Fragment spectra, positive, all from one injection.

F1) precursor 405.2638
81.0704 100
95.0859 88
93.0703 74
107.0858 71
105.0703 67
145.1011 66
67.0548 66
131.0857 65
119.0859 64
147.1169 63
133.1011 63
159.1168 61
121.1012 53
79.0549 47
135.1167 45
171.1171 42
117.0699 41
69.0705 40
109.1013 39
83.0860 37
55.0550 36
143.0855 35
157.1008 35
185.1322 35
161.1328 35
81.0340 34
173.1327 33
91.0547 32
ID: Unknown. RT 301 s.

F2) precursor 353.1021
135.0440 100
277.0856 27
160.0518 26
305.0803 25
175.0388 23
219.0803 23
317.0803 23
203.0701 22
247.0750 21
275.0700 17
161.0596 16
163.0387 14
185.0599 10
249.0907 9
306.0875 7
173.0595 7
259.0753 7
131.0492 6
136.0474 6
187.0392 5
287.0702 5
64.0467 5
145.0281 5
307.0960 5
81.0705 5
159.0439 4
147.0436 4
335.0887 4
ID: Level 3: C20H16O6 | [M+H]+ | Savinin or isomer | O=C1OCC(Cc2ccc3c(c2)OCO3)C1=Cc1ccc2c(c1)OCO2. Compound class: Lignans, neolignans and related compounds / Furanoid lignans. RT 280 s.
Peak formulas, by exact mass: m/z 131.0492 C9H7O+; m/z 135.0440 C8H7O2+; m/z 145.0281 C9H5O2+; m/z 147.0436 C9H7O2+; m/z 159.0439 C10H7O2+; m/z 160.0518 C10H8O2+•; m/z 161.0596 C10H9O2+; m/z 163.0387 C9H7O3+; m/z 173.0595 C11H9O2+; m/z 175.0388 C10H7O3+; m/z 185.0599 C12H9O2+; m/z 219.0803 C16H11O+; m/z 247.0750 C17H11O2+; m/z 249.0907 C17H13O2+; m/z 259.0753 C18H11O2+; m/z 275.0700 C18H11O3+; m/z 277.0856 C18H13O3+; m/z 287.0702 C19H11O3+; m/z 305.0803 C19H13O4+; m/z 317.0803 C20H13O4+

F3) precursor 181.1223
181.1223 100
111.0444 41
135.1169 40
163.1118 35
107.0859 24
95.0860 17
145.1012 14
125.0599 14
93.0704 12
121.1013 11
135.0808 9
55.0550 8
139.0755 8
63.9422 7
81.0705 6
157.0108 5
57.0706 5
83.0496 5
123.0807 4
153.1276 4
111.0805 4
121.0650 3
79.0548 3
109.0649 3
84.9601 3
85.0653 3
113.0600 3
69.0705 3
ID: Level 4: C11H16O2 | [M+H]+. RT 234 s.
Peak formulas, by exact mass: m/z 55.0550 C4H7+; m/z 57.0706 C4H9+; m/z 69.0705 C5H9+; m/z 79.0548 C6H7+; m/z 81.0705 C6H9+; m/z 83.0496 C5H7O+; m/z 85.0653 C5H9O+; m/z 93.0704 C7H9+; m/z 95.0860 C7H11+; m/z 107.0859 C8H11+; m/z 109.0649 C7H9O+; m/z 111.0444 C6H7O2+; m/z 111.0805 C7H11O+; m/z 113.0600 C6H9O2+; m/z 121.0650 C8H9O+; m/z 123.0807 C8H11O+; m/z 125.0599 C7H9O2+; m/z 135.0808 C9H11O+; m/z 139.0755 C8H11O2+; m/z 145.1012 C11H13+; m/z 153.1276 C10H17O+; m/z 163.1118 C11H15O+; m/z 181.1223 C11H17O2+ (precursor)

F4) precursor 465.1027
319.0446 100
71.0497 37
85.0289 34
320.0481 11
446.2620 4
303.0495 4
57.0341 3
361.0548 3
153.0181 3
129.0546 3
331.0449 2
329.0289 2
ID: Level 2: Myricitrin | C21H20O12 | [M+H]+ | CC1OC(Oc2c(-c3cc(O)c(O)c(O)c3)oc3cc(O)cc(O)c3c2=O)C(O)C(O)C1O Regioisomers cannot be ruled out by MS2. (Phenylpropanoids and polyketides / Flavonoids). RT 113 s.
Peak formulas, by exact mass: m/z 57.0341 C3H5O+; m/z 71.0497 C4H7O+; m/z 85.0289 C4H5O2+; m/z 129.0546 C6H9O3+; m/z 303.0495 C15H11O7+; m/z 319.0446 C15H11O8+; m/z 331.0449 C16H11O8+; m/z 361.0548 C17H13O9+

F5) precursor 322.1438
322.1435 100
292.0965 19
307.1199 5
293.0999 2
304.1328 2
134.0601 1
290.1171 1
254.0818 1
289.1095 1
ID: Neutral formula C20H19NO3 ([M+H]+); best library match Acronine, SMILES COc1cc2c(c3c1c(=O)c1ccccc1n3C)C=CC(C)(C)O2. Belongs to Organoheterocyclic compounds > Quinolines and derivatives. RT 270 s.
Peak formulas, by exact mass: m/z 134.0601 C8H8NO+; m/z 254.0818 C15H12NO3+; m/z 292.0965 C18H14NO3+; m/z 304.1328 C20H18NO2+; m/z 307.1199 C19H17NO3+•; m/z 322.1435 C20H20NO3+ (precursor)

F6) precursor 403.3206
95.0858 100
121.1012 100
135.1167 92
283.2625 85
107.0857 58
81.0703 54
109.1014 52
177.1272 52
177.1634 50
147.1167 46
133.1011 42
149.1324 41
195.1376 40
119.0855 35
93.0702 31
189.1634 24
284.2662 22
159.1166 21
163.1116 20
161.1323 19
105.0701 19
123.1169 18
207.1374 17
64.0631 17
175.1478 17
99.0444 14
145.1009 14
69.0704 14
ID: Level 2: Obeticholic acid | C26H44O4 | [M+H-H2O]+ | CCC1C(O)C2C3CCC(C(C)CCC(=O)O)C3(C)CCC2C2(C)CCC(O)CC12. Class: Steroids and steroid derivatives. RT 365 s.
Peak formulas, by exact mass: m/z 69.0704 C5H9+; m/z 81.0703 C6H9+; m/z 93.0702 C7H9+; m/z 95.0858 C7H11+; m/z 99.0444 C5H7O2+; m/z 105.0701 C8H9+; m/z 107.0857 C8H11+; m/z 109.1014 C8H13+; m/z 119.0855 C9H11+; m/z 123.1169 C9H15+; m/z 145.1009 C11H13+; m/z 149.1324 C11H17+; m/z 159.1166 C12H15+; m/z 161.1323 C12H17+; m/z 163.1116 C11H15O+; m/z 175.1478 C13H19+; m/z 177.1272 C12H17O+; m/z 177.1634 C13H21+; m/z 189.1634 C14H21+; m/z 195.1376 C12H19O2+

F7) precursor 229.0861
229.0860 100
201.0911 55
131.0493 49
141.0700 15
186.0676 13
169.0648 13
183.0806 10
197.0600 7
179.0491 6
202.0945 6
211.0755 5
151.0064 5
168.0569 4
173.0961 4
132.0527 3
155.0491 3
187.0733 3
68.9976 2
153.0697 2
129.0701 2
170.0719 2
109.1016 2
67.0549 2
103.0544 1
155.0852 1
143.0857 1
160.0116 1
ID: Desmethoxyyangonin, C14H12O3, [M+H]+, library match (level 2). SMILES COc1cc(C=Cc2ccccc2)oc(=O)c1. Class: Kavalactones. RT 254 s.
Peak formulas, by exact mass: m/z 68.9976 C3HO2+; m/z 103.0544 C8H7+ from *C=Cc1ccccc1; m/z 129.0701 C10H9+; m/z 131.0493 C9H7O+; m/z 141.0700 C11H9+; m/z 143.0857 C11H11+; m/z 153.0697 C12H9+; m/z 155.0491 C11H7O+; m/z 155.0852 C12H11+; m/z 169.0648 C12H9O+; m/z 173.0961 C12H13O+; m/z 179.0491 C13H7O+; m/z 183.0806 C13H11O+; m/z 186.0676 C12H10O2+•; m/z 197.0600 C13H9O2+; m/z 201.0911 C13H13O2+; m/z 211.0755 C14H11O2+; m/z 229.0860 C14H13O3+ (precursor)

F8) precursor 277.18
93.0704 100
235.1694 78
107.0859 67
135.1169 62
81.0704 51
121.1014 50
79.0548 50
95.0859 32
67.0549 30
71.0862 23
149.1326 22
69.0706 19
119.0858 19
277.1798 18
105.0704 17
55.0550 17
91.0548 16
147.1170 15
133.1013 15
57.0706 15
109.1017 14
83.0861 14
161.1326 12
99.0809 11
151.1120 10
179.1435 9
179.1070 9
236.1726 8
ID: Unassigned. RT 351 s.

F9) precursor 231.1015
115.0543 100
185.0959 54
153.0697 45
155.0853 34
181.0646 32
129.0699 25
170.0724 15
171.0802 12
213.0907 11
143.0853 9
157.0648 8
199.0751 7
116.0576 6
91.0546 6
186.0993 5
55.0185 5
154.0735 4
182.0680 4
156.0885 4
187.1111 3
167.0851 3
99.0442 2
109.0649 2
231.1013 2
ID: Putatively Kawain (C14H14O3, [M+H]+): COC1=CC(=O)OC(C=Cc2ccccc2)C1. Class: Kavalactones. RT 238 s.
Peak formulas, by exact mass: m/z 55.0185 C3H3O+; m/z 91.0546 C7H7+ benzyl/tropylium; m/z 99.0442 C5H7O2+; m/z 109.0649 C7H9O+; m/z 115.0543 C9H7+; m/z 129.0699 C10H9+; m/z 143.0853 C11H11+; m/z 153.0697 C12H9+; m/z 155.0853 C12H11+; m/z 157.0648 C11H9O+; m/z 167.0851 C13H11+; m/z 170.0724 C12H10O+•; m/z 171.0802 C12H11O+; m/z 181.0646 C13H9O+; m/z 185.0959 C13H13O+; m/z 199.0751 C13H11O2+; m/z 213.0907 C14H13O2+; m/z 231.1013 C14H15O3+ (precursor)

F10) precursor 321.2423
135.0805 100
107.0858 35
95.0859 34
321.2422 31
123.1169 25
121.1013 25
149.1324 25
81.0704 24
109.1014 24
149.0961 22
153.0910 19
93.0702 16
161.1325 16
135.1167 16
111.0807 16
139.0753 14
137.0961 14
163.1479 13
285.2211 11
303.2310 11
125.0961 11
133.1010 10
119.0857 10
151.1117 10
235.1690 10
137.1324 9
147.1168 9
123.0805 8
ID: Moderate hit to 5-(1,2,4a,5-tetramethyl-7-oxo-3,4,8,8a-tetrahydro-2H-naphthalen-1-yl)-3-methylpentanoic acid, CC1=CC(=O)CC2C1(C)CCC(C)C2(C)CCC(C)CC(=O)O; C20H32O3 as [M+H]+. The formula is firmer than the structure. Belongs to Prenol lipids. RT 284 s.
Peak formulas, by exact mass: m/z 81.0704 C6H9+; m/z 93.0702 C7H9+; m/z 95.0859 C7H11+; m/z 107.0858 C8H11+; m/z 109.1014 C8H13+; m/z 119.0857 C9H11+; m/z 123.0805 C8H11O+; m/z 123.1169 C9H15+; m/z 135.0805 C9H11O+; m/z 137.0961 C9H13O+; m/z 137.1324 C10H17+; m/z 149.0961 C10H13O+; m/z 149.1324 C11H17+; m/z 151.1117 C10H15O+; m/z 161.1325 C12H17+; m/z 163.1479 C12H19+; m/z 285.2211 C20H29O+; m/z 321.2422 C20H33O3+ (precursor)

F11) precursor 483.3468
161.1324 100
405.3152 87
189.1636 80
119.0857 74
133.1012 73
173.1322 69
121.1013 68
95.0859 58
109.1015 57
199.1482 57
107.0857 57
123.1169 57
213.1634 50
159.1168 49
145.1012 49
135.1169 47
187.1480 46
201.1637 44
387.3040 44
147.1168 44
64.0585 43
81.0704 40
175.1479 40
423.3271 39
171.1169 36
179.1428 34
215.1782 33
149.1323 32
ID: Level 3: C31H46O4 | [M+H]+ | COC(=O)C1(C)CCC2(C)CCC3(C)C(=CC(=O)C4C5(C)CCC(=O)C(C)(C)C5CCC43C)C2C1 or isomer Ambiguous: COC(=O)C1(C)CCC2(C)CCC3(C)C(=C2C1)CC(=O)C1C2(C)CCC(=O)C(C)(C)C2CCC13C fits too. Belongs to Lipids and lipid-like molecules > Prenol lipids. RT 306 s.
Peak formulas, by exact mass: m/z 81.0704 C6H9+; m/z 95.0859 C7H11+; m/z 107.0857 C8H11+; m/z 109.1015 C8H13+; m/z 119.0857 C9H11+; m/z 123.1169 C9H15+; m/z 145.1012 C11H13+; m/z 149.1323 C11H17+; m/z 159.1168 C12H15+; m/z 161.1324 C12H17+; m/z 171.1169 C13H15+; m/z 173.1322 C13H17+; m/z 175.1479 C13H19+; m/z 187.1480 C14H19+; m/z 189.1636 C14H21+; m/z 199.1482 C15H19+; m/z 423.3271 C29H43O2+

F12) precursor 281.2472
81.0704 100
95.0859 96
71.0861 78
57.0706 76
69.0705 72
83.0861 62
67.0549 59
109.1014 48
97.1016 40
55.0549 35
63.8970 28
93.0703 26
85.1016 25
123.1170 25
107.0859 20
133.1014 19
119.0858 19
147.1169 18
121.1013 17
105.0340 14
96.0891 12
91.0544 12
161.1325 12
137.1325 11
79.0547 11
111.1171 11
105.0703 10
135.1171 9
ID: Level 2: 9,10-Dihydroxystearic acid | C18H36O4 | [M+H-2H2O]+ | CCCCCCCCC(O)C(O)CCCCCCCC(=O)O Shorthand FA 18:0;O2. Chain, branch and double-bond positions are not determined. (Lipids and lipid-like molecules / Fatty Acyls). RT 322 s.
Peak formulas, by exact mass: m/z 55.0549 C4H7+; m/z 57.0706 C4H9+; m/z 67.0549 C5H7+; m/z 69.0705 C5H9+; m/z 71.0861 C5H11+; m/z 81.0704 C6H9+; m/z 83.0861 C6H11+; m/z 85.1016 C6H13+; m/z 91.0544 C7H7+; m/z 93.0703 C7H9+; m/z 95.0859 C7H11+; m/z 97.1016 C7H13+; m/z 105.0703 C8H9+; m/z 109.1014 C8H13+; m/z 119.0858 C9H11+; m/z 123.1170 C9H15+

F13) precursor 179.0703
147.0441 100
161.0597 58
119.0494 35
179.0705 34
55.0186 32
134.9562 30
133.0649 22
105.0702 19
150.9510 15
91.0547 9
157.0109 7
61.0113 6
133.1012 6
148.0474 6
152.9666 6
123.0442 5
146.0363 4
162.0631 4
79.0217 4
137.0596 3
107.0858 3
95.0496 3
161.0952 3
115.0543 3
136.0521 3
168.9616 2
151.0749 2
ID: Neutral formula C10H10O3 ([M+H]+); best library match Coniferyl aldehyde, SMILES COc1cc(C=CC=O)ccc1O. Regioisomers cannot be ruled out by MS2. Class: Phenols. RT 140 s.
Peak formulas, by exact mass: m/z 55.0186 C3H3O+; m/z 91.0547 C7H7+ benzyl/tropylium; m/z 95.0496 C6H7O+; m/z 105.0702 C8H9+; m/z 115.0543 C9H7+; m/z 119.0494 C8H7O+; m/z 123.0442 C7H7O2+ from *c1ccc(O)c(OC)c1; m/z 133.0649 C9H9O+; m/z 137.0596 C8H9O2+; m/z 147.0441 C9H7O2+ coumaroyl acylium; m/z 151.0749 C9H11O2+; m/z 161.0597 C10H9O2+; m/z 179.0705 C10H11O3+ (precursor)

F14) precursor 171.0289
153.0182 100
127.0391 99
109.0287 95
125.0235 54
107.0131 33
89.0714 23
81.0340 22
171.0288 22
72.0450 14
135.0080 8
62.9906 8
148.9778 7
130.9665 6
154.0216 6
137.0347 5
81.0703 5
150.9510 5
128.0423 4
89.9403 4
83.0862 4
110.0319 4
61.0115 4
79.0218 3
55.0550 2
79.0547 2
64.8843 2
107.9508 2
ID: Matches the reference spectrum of Gallic acid. Formula C7H6O5, ion [M+H]+, structure O=C(O)c1cc(O)c(O)c(O)c1. Compound class: Benzene and substituted derivatives. RT 60 s.
Peak formulas, by exact mass: m/z 81.0340 C5H5O+; m/z 109.0287 C6H5O2+; m/z 125.0235 C6H5O3+; m/z 127.0391 C6H7O3+; m/z 153.0182 C7H5O4+; m/z 171.0288 C7H7O5+ (precursor)

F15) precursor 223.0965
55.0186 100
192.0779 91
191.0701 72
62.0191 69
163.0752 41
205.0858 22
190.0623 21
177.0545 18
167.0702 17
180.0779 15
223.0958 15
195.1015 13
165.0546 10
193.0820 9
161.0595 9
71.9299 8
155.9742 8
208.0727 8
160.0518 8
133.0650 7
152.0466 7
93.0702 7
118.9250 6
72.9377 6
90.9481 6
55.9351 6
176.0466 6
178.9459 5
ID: [M+H]+ of C12H14O4. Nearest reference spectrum 3,4,5-trimethoxycinnamic aldehyde, COc1cc(C=CC=O)cc(OC)c1OC; the fit is partial, so an isomer is as likely. Ambiguous: Apiole (C=CCc1cc(OC)c2c(c1OC)OCO2) fits too. Compound class: Cinnamaldehydes. RT 191 s.
Peak formulas, by exact mass: m/z 55.0186 C3H3O+; m/z 133.0650 C9H9O+; m/z 161.0595 C10H9O2+; m/z 163.0752 C10H11O2+; m/z 165.0546 C9H9O3+; m/z 167.0702 C9H11O3+; m/z 177.0545 C10H9O3+; m/z 180.0779 C10H12O3+•; m/z 190.0623 C11H10O3+•; m/z 191.0701 C11H11O3+; m/z 192.0779 C11H12O3+•; m/z 195.1015 C11H15O3+; m/z 205.0858 C12H13O3+; m/z 223.0958 C12H15O4+ (precursor)

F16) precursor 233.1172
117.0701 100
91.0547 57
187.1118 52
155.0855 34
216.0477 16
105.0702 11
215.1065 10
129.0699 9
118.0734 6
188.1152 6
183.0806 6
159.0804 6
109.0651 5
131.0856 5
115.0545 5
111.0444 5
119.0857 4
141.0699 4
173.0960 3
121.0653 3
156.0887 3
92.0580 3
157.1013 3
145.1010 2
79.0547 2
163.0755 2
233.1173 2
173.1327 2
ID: C14H16O3, seen as [M+H]+. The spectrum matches Dihydrokavain, C(CC1CC(OC)=CC(=O)O1)c1ccccc1 (MSI level 2). Compound class: Phenylpropanoids and polyketides > Kavalactones. RT 241 s.
Peak formulas, by exact mass: m/z 79.0547 C6H7+ from *c1ccccc1; m/z 91.0547 C7H7+ benzyl/tropylium; m/z 105.0702 C8H9+ from *CCc1ccccc1; m/z 109.0651 C7H9O+; m/z 111.0444 C6H7O2+; m/z 115.0545 C9H7+; m/z 117.0701 C9H9+; m/z 119.0857 C9H11+; m/z 121.0653 C8H9O+; m/z 129.0699 C10H9+; m/z 131.0856 C10H11+; m/z 141.0699 C11H9+; m/z 145.1010 C11H13+; m/z 155.0855 C12H11+; m/z 157.1013 C12H13+; m/z 159.0804 C11H11O+; m/z 173.0960 C12H13O+; m/z 183.0806 C13H11O+; m/z 187.1118 C13H15O+; m/z 215.1065 C14H15O2+; m/z 233.1173 C14H17O3+ (precursor)

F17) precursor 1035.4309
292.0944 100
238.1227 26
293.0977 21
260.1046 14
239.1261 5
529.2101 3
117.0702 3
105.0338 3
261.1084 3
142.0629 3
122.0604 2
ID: No annotation. RT 323 s.

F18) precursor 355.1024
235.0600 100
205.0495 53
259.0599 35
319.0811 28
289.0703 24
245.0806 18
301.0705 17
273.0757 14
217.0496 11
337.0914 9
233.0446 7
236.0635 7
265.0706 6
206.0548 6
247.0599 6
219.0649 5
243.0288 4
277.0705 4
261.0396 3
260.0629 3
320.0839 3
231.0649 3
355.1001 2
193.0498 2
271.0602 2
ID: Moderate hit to Isobiflorin, Cc1cc(=O)c2c(O)cc(O)c(C3OC(CO)C(O)C(O)C3O)c2o1; C16H18O9 as [M+H]+. The formula is firmer than the structure. Belongs to Organooxygen compounds. RT 76 s.
Peak formulas, by exact mass: m/z 193.0498 C10H9O4+; m/z 205.0495 C11H9O4+; m/z 217.0496 C12H9O4+; m/z 219.0649 C12H11O4+; m/z 231.0649 C13H11O4+; m/z 233.0446 C12H9O5+; m/z 235.0600 C12H11O5+; m/z 243.0288 C13H7O5+; m/z 245.0806 C14H13O4+; m/z 247.0599 C13H11O5+; m/z 259.0599 C14H11O5+; m/z 265.0706 C13H13O6+; m/z 273.0757 C15H13O5+; m/z 277.0705 C14H13O6+; m/z 289.0703 C15H13O6+; m/z 301.0705 C16H13O6+; m/z 319.0811 C16H15O7+; m/z 337.0914 C16H17O8+; m/z 355.1001 C16H19O9+ (precursor)

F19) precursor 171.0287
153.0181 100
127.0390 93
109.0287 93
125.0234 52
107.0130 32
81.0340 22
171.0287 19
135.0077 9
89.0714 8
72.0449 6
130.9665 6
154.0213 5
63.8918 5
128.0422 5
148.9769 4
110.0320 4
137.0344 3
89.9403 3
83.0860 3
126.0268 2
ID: Putatively Gallic acid (C7H6O5, [M+H]+): O=C(O)c1cc(O)c(O)c(O)c1. Belongs to Benzenoids / Benzene and substituted derivatives. RT 122 s.
Peak formulas, by exact mass: m/z 81.0340 C5H5O+; m/z 109.0287 C6H5O2+; m/z 125.0234 C6H5O3+; m/z 127.0390 C6H7O3+; m/z 153.0181 C7H5O4+; m/z 171.0287 C7H7O5+ (precursor)

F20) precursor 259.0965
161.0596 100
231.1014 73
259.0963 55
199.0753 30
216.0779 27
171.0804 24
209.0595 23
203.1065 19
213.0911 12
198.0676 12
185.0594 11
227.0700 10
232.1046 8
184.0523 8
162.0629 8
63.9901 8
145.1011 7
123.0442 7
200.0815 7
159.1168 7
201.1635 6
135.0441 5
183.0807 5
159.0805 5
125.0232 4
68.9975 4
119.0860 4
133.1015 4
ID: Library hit: Yangonin; C15H14O4; [M+H]+; COc1ccc(C=Cc2cc(OC)cc(=O)o2)cc1. Belongs to Kavalactones. RT 246 s.
Peak formulas, by exact mass: m/z 68.9975 C3HO2+; m/z 123.0442 C7H7O2+; m/z 125.0232 C6H5O3+ from *c1cc(OC)cc(=O)o1; m/z 135.0441 C8H7O2+; m/z 159.0805 C11H11O+; m/z 161.0596 C10H9O2+; m/z 171.0804 C12H11O+; m/z 183.0807 C13H11O+; m/z 185.0594 C12H9O2+; m/z 198.0676 C13H10O2+•; m/z 199.0753 C13H11O2+; m/z 203.1065 C13H15O2+; m/z 209.0595 C14H9O2+; m/z 213.0911 C14H13O2+; m/z 216.0779 C13H12O3+•; m/z 227.0700 C14H11O3+; m/z 231.1014 C14H15O3+; m/z 259.0963 C15H15O4+ (precursor)

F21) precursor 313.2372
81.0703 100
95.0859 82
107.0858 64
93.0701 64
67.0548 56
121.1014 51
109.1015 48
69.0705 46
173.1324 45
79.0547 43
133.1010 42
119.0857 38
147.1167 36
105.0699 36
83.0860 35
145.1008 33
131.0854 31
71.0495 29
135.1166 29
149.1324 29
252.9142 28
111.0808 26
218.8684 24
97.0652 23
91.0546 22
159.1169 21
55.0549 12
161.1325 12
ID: Level 3: C18H32O4 | [M+H]+ | FA 18:2;O2 or isomer. Belongs to fatty acid. RT 272 s.
Peak formulas, by exact mass: m/z 55.0549 C4H7+; m/z 67.0548 C5H7+; m/z 69.0705 C5H9+; m/z 81.0703 C6H9+; m/z 83.0860 C6H11+; m/z 93.0701 C7H9+; m/z 95.0859 C7H11+; m/z 105.0699 C8H9+; m/z 107.0858 C8H11+; m/z 109.1015 C8H13+; m/z 111.0808 C7H11O+; m/z 131.0854 C10H11+; m/z 149.1324 C11H17+; m/z 161.1325 C12H17+

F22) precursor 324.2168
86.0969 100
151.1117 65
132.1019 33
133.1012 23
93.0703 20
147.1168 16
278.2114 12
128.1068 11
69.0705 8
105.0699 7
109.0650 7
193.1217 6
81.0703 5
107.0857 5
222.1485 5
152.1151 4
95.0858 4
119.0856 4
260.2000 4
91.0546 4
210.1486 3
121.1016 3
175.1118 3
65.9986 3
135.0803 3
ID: C18H29NO4, seen as [M+H]+. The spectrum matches JA-L-Ile, CCC=CCC1C(=O)CCC1CC(=O)NC(C(=O)O)C(C)CC (MSI level 2). Regioisomers cannot be ruled out by MS2. Belongs to Organic acids and derivatives > Carboxylic acids and derivatives. RT 238 s.
Peak formulas, by exact mass: m/z 69.0705 C5H9+; m/z 81.0703 C6H9+; m/z 86.0969 C5H12N+; m/z 91.0546 C7H7+; m/z 93.0703 C7H9+; m/z 95.0858 C7H11+; m/z 105.0699 C8H9+; m/z 107.0857 C8H11+; m/z 109.0650 C7H9O+; m/z 119.0856 C9H11+; m/z 128.1068 C7H14NO+; m/z 132.1019 C6H14NO2+; m/z 151.1117 C10H15O+; m/z 175.1118 C12H15O+; m/z 193.1217 C12H17O2+; m/z 210.1486 C12H20NO2+; m/z 222.1485 C13H20NO2+; m/z 278.2114 C17H28NO2+

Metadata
Organism: Euphorbiaceae
MS platform: Q-Exactive Plus
Preparation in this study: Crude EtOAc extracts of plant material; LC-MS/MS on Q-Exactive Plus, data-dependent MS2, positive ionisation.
Material: plant crude extract
Extract: ethyl acetate
Method: Q-Exactive Plus, ddMS2, positive mode
Setting: New Caledonia
Study: New Caledonian Euphorbiaceae part2
